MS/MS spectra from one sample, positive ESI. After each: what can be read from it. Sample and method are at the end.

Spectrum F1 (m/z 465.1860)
(85.027, 64) "C4H5O2+"
(195.064, 69) "C10H11O4+"
(195.089, 999)
(206.091, 64)
(267.111, 68) "C16H15N2O2+"
(285.122, 880) "C16H17N2O3+"
(286.121, 86) "C20H16NO+"
(303.132, 738) "C16H19N2O4+"
(447.175, 124) "C22H27N2O8+ (loss of H2O)"
(465.186, 722) "C22H29N2O9+ precursor"
Result: Ion C22H29N2O9+, likely [M+H]+ of C22H28N2O9; structure open. tR 1.8 min.

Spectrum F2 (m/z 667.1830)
(328.056, 179)
(343.081, 999) "C18H15O7+"
(344.084, 176)
(345.092, 57) "C25H13O2+"
(505.135, 760) "C24H25O12+"
(506.138, 116)
Result: Ion formula C30H35O17+; adduct and structure open. tR 2.3 min.

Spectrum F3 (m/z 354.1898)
(149.061, 150) "C9H9O2+"
(177.055, 142) "C10H9O3+"
(179.034, 90) "C9H7O4+"
(189.053, 161) "C11H9O3+"
(191.105, 97) "C12H15O2+"
(204.077, 126)
(219.101, 950) "C13H15O3+"
(220.102, 91)
(237.111, 999) "C13H17O4+"
(238.113, 134)
Result: Ion formula C18H28NO6+; adduct and structure open. tR 2.6 min.

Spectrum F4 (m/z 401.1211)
(285.035, 151)
(302.045, 178)
(313.034, 917) "C16H9O7+ (loss of C5H12O)"
(314.033, 195)
(317.066, 390) "C16H13O7+ (loss of C5H8O)"
(328.058, 295)
(329.059, 164)
(343.082, 999) "C18H15O7+ (loss of C3H6O)"
(344.084, 279)
(401.124, 235) "C21H21O8+ precursor"
Result: Ion C21H21O8+, likely [M+H]+ of C21H20O8; structure open. Class: Benzopyrans. tR 3.1 min.
Structure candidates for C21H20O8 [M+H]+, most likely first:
  0.27 COc1c2c(c(O)c3c(=O)c4c(OC)c(O)ccc4oc13)C1CCCC(C)(O2)O1
  0.04 COc1ccc(O)c2c(=O)c3c(O)c4c(c(OC)c3oc12)OC1(C)CCCC4O1 (in silico)
  0.69 none of these

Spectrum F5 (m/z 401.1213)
(302.046, 149)
(312.990, 66)
(313.033, 602) "C16H9O7+ (loss of C5H12O)"
(314.037, 103)
(317.066, 352) "C16H13O7+ (loss of C5H8O)"
(328.059, 329)
(331.074, 165)
(343.080, 999) "C18H15O7+ (loss of C3H6O)"
(344.081, 140)
(401.120, 308) "C21H21O8+ precursor"
Result: Ion C21H21O8+, likely [M+H]+ of C21H20O8; structure open. Class: Benzopyrans. tR 3.8 min.
Structure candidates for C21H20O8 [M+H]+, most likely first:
  0.27 COc1c2c(c(O)c3c(=O)c4c(OC)c(O)ccc4oc13)C1CCCC(C)(O2)O1
  0.04 COc1ccc(O)c2c(=O)c3c(O)c4c(c(OC)c3oc12)OC1(C)CCCC4O1 (in silico)
  0.69 none of these

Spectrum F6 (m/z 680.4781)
(327.080, 189)
(383.138, 280) "C22H24O4P+"
(439.205, 586) "C26H32O4P+"
(495.265, 891) "C30H40O4P+"
(496.269, 227)
(551.330, 539) "C34H48O4P+"
(607.393, 555) "C38H56O4P+ (loss of C4H11N)"
(608.402, 206)
(663.458, 999) "C42H64O4P+ (loss of NH3)"
(664.456, 382) "C41H63NO4P+ (loss of CH4)"
Result: Ion formula C42H67NO4P+; adduct and structure open. Class: Organic phosphoric acids and derivatives. tR 6.9 min.

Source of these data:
Instrument: Maxis II HD Bruker q-TOF
Preparation in this study: Pooled pure compounds per plate column, analysed by LC-ESI-MS/MS on a Maxis II HD Bruker q-TOF in positive mode with one LC method.
Run type: standard
Material: (2R)-5-methoxy-2-methyl-2,3,8,9-tetrahydrofuro[2,3-h]chromen-4-one
Title: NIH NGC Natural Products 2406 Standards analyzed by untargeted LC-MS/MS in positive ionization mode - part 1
